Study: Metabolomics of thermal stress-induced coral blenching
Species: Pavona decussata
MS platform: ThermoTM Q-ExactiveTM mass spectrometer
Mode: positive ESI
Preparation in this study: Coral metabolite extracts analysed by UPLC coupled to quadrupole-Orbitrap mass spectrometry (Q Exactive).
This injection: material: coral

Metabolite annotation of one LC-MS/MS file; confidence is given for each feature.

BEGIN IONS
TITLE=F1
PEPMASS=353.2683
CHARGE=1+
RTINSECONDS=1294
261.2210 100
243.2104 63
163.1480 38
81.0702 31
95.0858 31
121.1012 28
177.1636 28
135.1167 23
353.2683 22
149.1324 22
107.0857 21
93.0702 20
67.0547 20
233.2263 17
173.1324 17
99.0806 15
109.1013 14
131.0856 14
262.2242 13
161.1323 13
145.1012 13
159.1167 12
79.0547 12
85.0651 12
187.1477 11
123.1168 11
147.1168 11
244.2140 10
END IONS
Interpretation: Ion formula C21H37O4+; adduct and structure open. Class: Fatty Acyls.
Peak formulas, by exact mass: 353.2683 precursor | 261.2210 C18H29O+ loss of C3H8O3 | 243.2104 C18H27+ | 233.2263 C17H29+ | 187.1477 C14H19+ | 177.1636 C13H21+ | 173.1324 C13H17+ | 163.1480 C12H19+ | 161.1323 C12H17+ | 159.1167 C12H15+ | 149.1324 C11H17+ | 147.1168 C11H15+ | 145.1012 C11H13+ | 135.1167 C10H15+ | 131.0856 C10H11+ | 123.1168 C9H15+ | 121.1012 C9H13+ | 109.1013 C8H13+ | 107.0857 C8H11+ | 99.0806 C6H11O+ | 95.0858 C7H11+ | 93.0702 C7H9+ | 85.0651 C5H9O+ | 81.0702 C6H9+ | 79.0547 C6H7+ | 67.0547 C5H7+

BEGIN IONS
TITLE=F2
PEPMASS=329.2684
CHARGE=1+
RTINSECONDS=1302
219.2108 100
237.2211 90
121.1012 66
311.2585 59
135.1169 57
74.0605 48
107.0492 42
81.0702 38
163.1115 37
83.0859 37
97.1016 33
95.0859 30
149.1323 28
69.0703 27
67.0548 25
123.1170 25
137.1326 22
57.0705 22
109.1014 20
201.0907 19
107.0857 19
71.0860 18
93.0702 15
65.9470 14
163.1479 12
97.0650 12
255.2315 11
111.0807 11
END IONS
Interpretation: C19H37O4+; most likely C19H36O4 as [M+H]+. No structure assigned. Class: Glycerolipids.
Peak formulas, by exact mass: 311.2585 C19H35O3+ loss of H2O | 255.2315 C16H31O2+ loss of C3H6O2 | 237.2211 C16H29O+ loss of C3H8O3 | 219.2108 C16H27+ | 163.1479 C12H19+ | 163.1115 C11H15O+ | 149.1323 C11H17+ | 137.1326 C10H17+ | 135.1169 C10H15+ | 123.1170 C9H15+ | 121.1012 C9H13+ | 111.0807 C7H11O+ | 109.1014 C8H13+ | 107.0857 C8H11+ | 107.0492 C7H7O+ | 97.1016 C7H13+ | 97.0650 C6H9O+ | 95.0859 C7H11+ | 93.0702 C7H9+ | 83.0859 C6H11+ | 81.0702 C6H9+ | 71.0860 C5H11+ | 69.0703 C5H9+ | 67.0548 C5H7+ | 57.0705 C4H9+

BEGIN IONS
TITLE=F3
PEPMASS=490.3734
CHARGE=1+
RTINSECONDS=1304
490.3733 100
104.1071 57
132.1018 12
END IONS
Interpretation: Ion formula C26H52NO7+; adduct and structure open.
Peak formulas, by exact mass: 490.3733 precursor | 132.1018 C6H14NO2+ | 104.1071 C5H14NO+

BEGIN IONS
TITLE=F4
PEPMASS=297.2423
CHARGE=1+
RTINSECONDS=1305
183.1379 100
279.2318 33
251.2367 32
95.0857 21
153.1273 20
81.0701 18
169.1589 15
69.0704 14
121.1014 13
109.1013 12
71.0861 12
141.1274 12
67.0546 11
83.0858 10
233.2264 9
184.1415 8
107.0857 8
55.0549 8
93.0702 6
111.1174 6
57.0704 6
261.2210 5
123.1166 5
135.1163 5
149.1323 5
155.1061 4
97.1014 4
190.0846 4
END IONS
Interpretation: C18H33O3+; most likely C18H32O3 as [M+H]+. No structure assigned.
Peak formulas, by exact mass: 279.2318 C18H31O2+ loss of H2O | 261.2210 C18H29O+ loss of 2 H2O | 251.2367 C17H31O+ loss of CH2O2 | 233.2264 C17H29+ loss of CH2O2 + H2O | 183.1379 C11H19O2+ | 169.1589 C11H21O+ | 155.1061 C9H15O2+ | 153.1273 C10H17O+ | 149.1323 C11H17+ | 141.1274 C9H17O+ | 135.1163 C10H15+ | 123.1166 C9H15+ | 121.1014 C9H13+ | 111.1174 C8H15+ | 109.1013 C8H13+ | 107.0857 C8H11+ | 97.1014 C7H13+ | 95.0857 C7H11+ | 93.0702 C7H9+ | 83.0858 C6H11+ | 81.0701 C6H9+ | 71.0861 C5H11+ | 69.0704 C5H9+ | 67.0546 C5H7+ | 57.0704 C4H9+ | 55.0549 C4H7+

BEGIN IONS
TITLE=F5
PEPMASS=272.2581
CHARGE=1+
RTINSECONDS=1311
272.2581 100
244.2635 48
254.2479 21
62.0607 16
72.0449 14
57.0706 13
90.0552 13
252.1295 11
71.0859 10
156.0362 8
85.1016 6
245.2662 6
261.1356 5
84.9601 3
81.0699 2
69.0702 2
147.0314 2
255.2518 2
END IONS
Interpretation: C16H34NO2+; most likely C16H33NO2 as [M+H]+. No structure assigned.
Peak formulas, by exact mass: 272.2581 precursor | 254.2479 C16H32NO+ loss of H2O | 244.2635 C15H34NO+ loss of CO | 90.0552 C3H8NO2+ | 85.1016 C6H13+ | 81.0699 C6H9+ | 72.0449 C3H6NO+ | 71.0859 C5H11+ | 69.0702 C5H9+ | 62.0607 C2H8NO+ | 57.0706 C4H9+

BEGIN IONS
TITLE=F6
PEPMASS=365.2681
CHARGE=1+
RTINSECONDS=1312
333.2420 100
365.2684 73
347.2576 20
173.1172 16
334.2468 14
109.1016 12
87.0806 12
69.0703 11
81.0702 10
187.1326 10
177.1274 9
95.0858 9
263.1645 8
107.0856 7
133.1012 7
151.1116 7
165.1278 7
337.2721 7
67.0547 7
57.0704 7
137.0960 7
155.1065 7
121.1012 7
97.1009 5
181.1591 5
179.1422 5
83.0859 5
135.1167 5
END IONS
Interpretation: Ion formula C22H37O4+; adduct and structure open.
Peak formulas, by exact mass: 365.2684 precursor | 347.2576 C22H35O3+ loss of H2O | 333.2420 C21H33O3+ loss of CH4O | 263.1645 C16H23O3+ | 187.1326 C10H19O3+ | 181.1591 C12H21O+ | 177.1274 C12H17O+ | 173.1172 C9H17O3+ | 165.1278 C11H17O+ | 155.1065 C9H15O2+ | 151.1116 C10H15O+ | 137.0960 C9H13O+ | 135.1167 C10H15+ | 133.1012 C10H13+ | 121.1012 C9H13+ | 109.1016 C8H13+ | 107.0856 C8H11+ | 97.1009 C7H13+ | 95.0858 C7H11+ | 87.0806 C5H11O+ | 83.0859 C6H11+ | 81.0702 C6H9+ | 69.0703 C5H9+ | 67.0547 C5H7+ | 57.0704 C4H9+

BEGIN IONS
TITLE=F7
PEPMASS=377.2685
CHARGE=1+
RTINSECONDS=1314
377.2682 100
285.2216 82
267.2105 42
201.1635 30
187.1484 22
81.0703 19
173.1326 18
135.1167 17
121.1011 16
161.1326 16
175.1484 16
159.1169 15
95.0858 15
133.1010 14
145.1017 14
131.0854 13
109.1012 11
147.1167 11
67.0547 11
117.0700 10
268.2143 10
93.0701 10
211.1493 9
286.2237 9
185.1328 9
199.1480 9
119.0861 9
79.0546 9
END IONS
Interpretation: Ion formula C23H37O4+; adduct and structure open.
Peak formulas, by exact mass: 377.2682 precursor | 285.2216 C20H29O+ loss of C3H8O3 | 267.2105 C20H27+ | 201.1635 C15H21+ | 199.1480 C15H19+ | 187.1484 C14H19+ | 185.1328 C14H17+ | 175.1484 C13H19+ | 173.1326 C13H17+ | 161.1326 C12H17+ | 159.1169 C12H15+ | 147.1167 C11H15+ | 145.1017 C11H13+ | 135.1167 C10H15+ | 133.1010 C10H13+ | 131.0854 C10H11+ | 121.1011 C9H13+ | 119.0861 C9H11+ | 117.0700 C9H9+ | 109.1012 C8H13+ | 95.0858 C7H11+ | 93.0701 C7H9+ | 81.0703 C6H9+ | 79.0546 C6H7+ | 67.0547 C5H7+

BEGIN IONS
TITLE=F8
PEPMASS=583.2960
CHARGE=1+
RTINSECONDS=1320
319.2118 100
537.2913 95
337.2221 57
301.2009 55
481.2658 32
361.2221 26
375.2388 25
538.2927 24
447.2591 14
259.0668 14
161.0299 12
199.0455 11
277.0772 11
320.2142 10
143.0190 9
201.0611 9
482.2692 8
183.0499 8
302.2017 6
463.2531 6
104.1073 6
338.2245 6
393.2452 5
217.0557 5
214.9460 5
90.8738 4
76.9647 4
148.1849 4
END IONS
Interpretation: C26H47O14+ fits the precursor and fragments; [M+H]+ of C26H46O14. Structure not assigned.
Peak formulas, by exact mass: 537.2913 C25H45O12+ loss of CH2O2 | 481.2658 C22H41O11+ | 463.2531 C22H39O10+ | 447.2591 C22H39O9+ | 375.2388 C19H35O7+ | 361.2221 C18H33O7+ | 337.2221 C16H33O7+ | 319.2118 C16H31O6+ | 301.2009 C16H29O5+ | 277.0772 C7H17O11+ | 259.0668 C7H15O10+ | 217.0557 C5H13O9+ | 201.0611 C5H13O8+ | 199.0455 C5H11O8+ | 183.0499 C5H11O7+ | 143.0190 C2H7O7+

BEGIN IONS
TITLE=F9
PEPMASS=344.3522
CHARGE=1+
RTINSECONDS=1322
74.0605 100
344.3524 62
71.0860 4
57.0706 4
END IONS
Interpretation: C21H46NO2+; most likely C21H45NO2 as [M+H]+. No structure assigned.
Ranked candidates for C21H45NO2 [M+H]+: 1-amino-3-octadecoxypropan-2-ol, CCCCCCCCCCCCCCCCCCOCC(O)CN 0.11 | 2-amino-3-octadecoxypropan-1-ol, CCCCCCCCCCCCCCCCCCOCC(N)CO 0.04 | not listed 0.85
Peak formulas, by exact mass: 344.3524 precursor | 74.0605 C3H8NO+ | 71.0860 C5H11+ | 57.0706 C4H9+

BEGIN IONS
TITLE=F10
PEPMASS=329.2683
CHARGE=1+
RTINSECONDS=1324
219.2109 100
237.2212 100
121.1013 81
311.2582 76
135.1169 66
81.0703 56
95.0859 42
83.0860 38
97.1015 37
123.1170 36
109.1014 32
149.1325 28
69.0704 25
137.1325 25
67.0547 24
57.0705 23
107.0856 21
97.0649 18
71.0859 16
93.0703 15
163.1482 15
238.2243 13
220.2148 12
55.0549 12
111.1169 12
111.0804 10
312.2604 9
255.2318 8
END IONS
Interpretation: Ion formula C19H37O4+; adduct and structure open.
Peak formulas, by exact mass: 311.2582 C19H35O3+ loss of H2O | 255.2318 C16H31O2+ loss of C3H6O2 | 237.2212 C16H29O+ loss of C3H8O3 | 219.2109 C16H27+ | 163.1482 C12H19+ | 149.1325 C11H17+ | 137.1325 C10H17+ | 135.1169 C10H15+ | 123.1170 C9H15+ | 121.1013 C9H13+ | 111.1169 C8H15+ | 111.0804 C7H11O+ | 109.1014 C8H13+ | 107.0856 C8H11+ | 97.1015 C7H13+ | 97.0649 C6H9O+ | 95.0859 C7H11+ | 93.0703 C7H9+ | 83.0860 C6H11+ | 81.0703 C6H9+ | 71.0859 C5H11+ | 69.0704 C5H9+ | 67.0547 C5H7+ | 57.0705 C4H9+ | 55.0549 C4H7+

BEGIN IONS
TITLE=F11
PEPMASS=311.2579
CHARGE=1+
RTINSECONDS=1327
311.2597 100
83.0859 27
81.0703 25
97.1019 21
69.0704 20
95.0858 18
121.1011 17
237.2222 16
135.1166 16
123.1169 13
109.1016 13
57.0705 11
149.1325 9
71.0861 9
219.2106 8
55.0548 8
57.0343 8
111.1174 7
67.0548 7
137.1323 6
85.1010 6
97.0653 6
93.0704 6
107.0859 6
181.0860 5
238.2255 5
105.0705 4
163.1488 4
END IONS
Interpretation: Ion formula C19H35O3+; adduct and structure open. Class: Glycerolipids.
Peak formulas, by exact mass: 311.2597 precursor | 237.2222 C16H29O+ loss of C3H6O2 | 219.2106 C16H27+ loss of C3H8O3 | 163.1488 C12H19+ | 149.1325 C11H17+ | 137.1323 C10H17+ | 135.1166 C10H15+ | 123.1169 C9H15+ | 121.1011 C9H13+ | 111.1174 C8H15+ | 109.1016 C8H13+ | 107.0859 C8H11+ | 105.0705 C8H9+ | 97.1019 C7H13+ | 97.0653 C6H9O+ | 95.0858 C7H11+ | 93.0704 C7H9+ | 85.1010 C6H13+ | 83.0859 C6H11+ | 81.0703 C6H9+ | 71.0861 C5H11+ | 69.0704 C5H9+ | 67.0548 C5H7+ | 57.0705 C4H9+ | 57.0343 C3H5O+ | 55.0548 C4H7+

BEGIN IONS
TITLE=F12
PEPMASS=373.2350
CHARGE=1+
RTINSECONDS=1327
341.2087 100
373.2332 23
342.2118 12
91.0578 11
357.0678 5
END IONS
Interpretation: C21H34NaO4+; most likely C21H34O4 as [M+Na]+. No structure assigned.
Peak formulas, by exact mass: 373.2332 precursor | 341.2087 C20H30NaO3+ loss of CH4O

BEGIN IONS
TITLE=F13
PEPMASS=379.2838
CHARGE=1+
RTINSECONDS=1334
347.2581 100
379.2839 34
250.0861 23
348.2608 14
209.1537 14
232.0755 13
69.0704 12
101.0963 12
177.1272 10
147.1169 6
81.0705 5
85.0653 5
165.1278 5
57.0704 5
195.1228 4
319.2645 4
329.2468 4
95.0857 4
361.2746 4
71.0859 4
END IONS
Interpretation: Ion formula C23H39O4+; adduct and structure open.
Peak formulas, by exact mass: 379.2839 precursor | 361.2746 C23H37O3+ loss of H2O | 347.2581 C22H35O3+ loss of CH4O | 329.2468 C22H33O2+ loss of CH6O2 | 319.2645 C21H35O2+ loss of C2H4O2 | 209.1537 C13H21O2+ | 177.1272 C12H17O+ | 165.1278 C11H17O+ | 147.1169 C11H15+ | 101.0963 C6H13O+ | 95.0857 C7H11+ | 85.0653 C5H9O+ | 81.0705 C6H9+ | 71.0859 C5H11+ | 69.0704 C5H9+ | 57.0704 C4H9+

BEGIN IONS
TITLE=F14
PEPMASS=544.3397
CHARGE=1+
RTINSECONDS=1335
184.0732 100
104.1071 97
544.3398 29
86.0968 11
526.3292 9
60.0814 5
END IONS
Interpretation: Fragments are those of a lysophosphatidylcholine. Mass fits LPC 20:4, C28H50NO7P, as [M+H]+.
Peak formulas, by exact mass: 544.3398 precursor | 526.3292 C28H49NO6P+ loss of H2O | 184.0732 C5H15NO4P+ | 104.1071 C5H14NO+ | 86.0968 C5H12N+ | 60.0814 C3H10N+

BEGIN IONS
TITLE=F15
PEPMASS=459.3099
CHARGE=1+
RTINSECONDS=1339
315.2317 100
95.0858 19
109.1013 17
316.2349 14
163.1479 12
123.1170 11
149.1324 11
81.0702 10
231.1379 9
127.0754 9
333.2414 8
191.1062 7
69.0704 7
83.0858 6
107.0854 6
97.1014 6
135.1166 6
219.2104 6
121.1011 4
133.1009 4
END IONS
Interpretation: Ion formula C28H43O5+; adduct and structure open. Class: Prenol lipids.
Peak formulas, by exact mass: 315.2317 C21H31O2+ | 231.1379 C15H19O2+ | 219.2104 C16H27+ | 191.1062 C12H15O2+ | 163.1479 C12H19+ | 149.1324 C11H17+ | 135.1166 C10H15+ | 133.1009 C10H13+ | 127.0754 C7H11O2+ | 123.1170 C9H15+ | 121.1011 C9H13+ | 109.1013 C8H13+ | 107.0854 C8H11+ | 97.1014 C7H13+ | 95.0858 C7H11+ | 83.0858 C6H11+ | 81.0702 C6H9+ | 69.0704 C5H9+

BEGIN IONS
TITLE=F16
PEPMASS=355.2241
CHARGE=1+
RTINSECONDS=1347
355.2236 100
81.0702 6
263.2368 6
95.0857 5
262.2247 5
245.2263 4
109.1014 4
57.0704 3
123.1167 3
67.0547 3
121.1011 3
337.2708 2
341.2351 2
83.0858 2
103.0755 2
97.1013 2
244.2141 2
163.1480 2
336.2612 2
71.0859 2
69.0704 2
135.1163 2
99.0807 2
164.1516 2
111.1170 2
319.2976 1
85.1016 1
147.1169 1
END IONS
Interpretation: C21H32NaO3+; most likely C21H32O3 as [M+Na]+. No structure assigned. Another ion of the same compound would help confirm this.
Peak formulas, by exact mass: 355.2236 precursor | 263.2368 C18H31O+ loss of C3HNaO2 | 245.2263 C18H29+ | 163.1480 C12H19+ | 147.1169 C11H15+ | 135.1163 C10H15+ | 123.1167 C9H15+ | 121.1011 C9H13+ | 111.1170 C8H15+ | 109.1014 C8H13+ | 103.0755 C5H11O2+ | 99.0807 C6H11O+ | 97.1013 C7H13+ | 95.0857 C7H11+ | 85.1016 C6H13+ | 83.0858 C6H11+ | 81.0702 C6H9+ | 71.0859 C5H11+ | 69.0704 C5H9+ | 67.0547 C5H7+ | 57.0704 C4H9+

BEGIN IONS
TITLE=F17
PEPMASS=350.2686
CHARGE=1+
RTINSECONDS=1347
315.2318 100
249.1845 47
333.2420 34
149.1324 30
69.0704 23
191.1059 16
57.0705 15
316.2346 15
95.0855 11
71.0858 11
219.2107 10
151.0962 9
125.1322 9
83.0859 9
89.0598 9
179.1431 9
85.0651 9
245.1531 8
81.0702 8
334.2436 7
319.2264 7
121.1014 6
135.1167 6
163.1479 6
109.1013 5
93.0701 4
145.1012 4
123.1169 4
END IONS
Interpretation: C21H36NO3+; most likely C21H32O3 as [M+NH4]+. No structure assigned.
Ranked candidates for C21H32O3 [M+NH4]+: Demethylincisterol A3, CC(C)C(C)C=CC(C)C1CCC2C3=CC(=O)OC3(O)CCC21C 0.19 | Camphosterol A, CC(C=CC(C)C1CCC2C3=CC(=O)OC3CCC21C)C(C)CO 0.15 | Fusariumin C, CCC(C)C(C)C=CC(C)C1CCC2=C(C(=O)O)C(=O)CCC21C 0.07 | not listed 0.59
Peak formulas, by exact mass: 333.2420 C21H33O3+ loss of NH3 | 319.2264 C20H31O3+ loss of CH5N | 315.2318 C21H31O2+ loss of H2O + NH3 | 249.1845 C16H25O2+ | 219.2107 C16H27+ | 179.1431 C12H19O+ | 163.1479 C12H19+ | 149.1324 C11H17+ | 145.1012 C11H13+ | 135.1167 C10H15+ | 125.1322 C9H17+ | 123.1169 C9H15+ | 121.1014 C9H13+ | 109.1013 C8H13+ | 95.0855 C7H11+ | 93.0701 C7H9+ | 85.0651 C5H9O+ | 83.0859 C6H11+ | 81.0702 C6H9+ | 71.0858 C5H11+ | 69.0704 C5H9+ | 57.0705 C4H9+

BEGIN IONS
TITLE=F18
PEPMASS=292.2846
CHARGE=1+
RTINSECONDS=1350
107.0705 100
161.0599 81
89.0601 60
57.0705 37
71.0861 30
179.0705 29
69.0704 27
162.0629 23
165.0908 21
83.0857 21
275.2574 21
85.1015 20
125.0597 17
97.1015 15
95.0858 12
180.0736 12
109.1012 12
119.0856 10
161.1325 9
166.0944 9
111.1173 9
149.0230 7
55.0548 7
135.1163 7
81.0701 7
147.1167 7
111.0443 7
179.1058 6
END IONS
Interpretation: C16H38NO3+; most likely C16H34O3 as [M+NH4]+. No structure assigned.
Ranked candidates for C16H34O3 [M+NH4]+: 2-(2-dodecoxyethoxy)ethanol, CCCCCCCCCCCCOCCOCCO 0.40 | 2-[2-(9-methylundecoxy)ethoxy]ethanol, CCC(C)CCCCCCCCOCCOCCO 0.04 | not listed 0.56
Peak formulas, by exact mass: 135.1163 C10H15+ | 111.1173 C8H15+ | 109.1012 C8H13+ | 107.0705 C4H11O3+ | 97.1015 C7H13+ | 95.0858 C7H11+ | 85.1015 C6H13+ | 83.0857 C6H11+ | 81.0701 C6H9+ | 71.0861 C5H11+ | 69.0704 C5H9+ | 57.0705 C4H9+ | 55.0548 C4H7+

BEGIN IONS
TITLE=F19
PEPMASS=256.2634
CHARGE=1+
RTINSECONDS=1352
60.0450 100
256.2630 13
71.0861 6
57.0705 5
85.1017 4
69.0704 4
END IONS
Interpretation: C16H34NO+; most likely C16H33NO as [M+H]+. No structure assigned.
Peak formulas, by exact mass: 256.2630 precursor | 85.1017 C6H13+ | 71.0861 C5H11+ | 69.0704 C5H9+ | 60.0450 C2H6NO+ | 57.0705 C4H9+

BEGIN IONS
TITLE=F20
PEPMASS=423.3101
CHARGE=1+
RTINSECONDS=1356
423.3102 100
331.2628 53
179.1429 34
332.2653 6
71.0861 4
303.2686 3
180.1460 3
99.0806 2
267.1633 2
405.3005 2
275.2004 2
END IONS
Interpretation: Ion formula C25H43O5+; adduct and structure open.
Peak formulas, by exact mass: 423.3102 precursor | 405.3005 C25H41O4+ loss of H2O | 331.2628 C22H35O2+ loss of C3H8O3 | 303.2686 C21H35O+ | 275.2004 C18H27O2+ | 179.1429 C12H19O+ | 99.0806 C6H11O+ | 71.0861 C5H11+
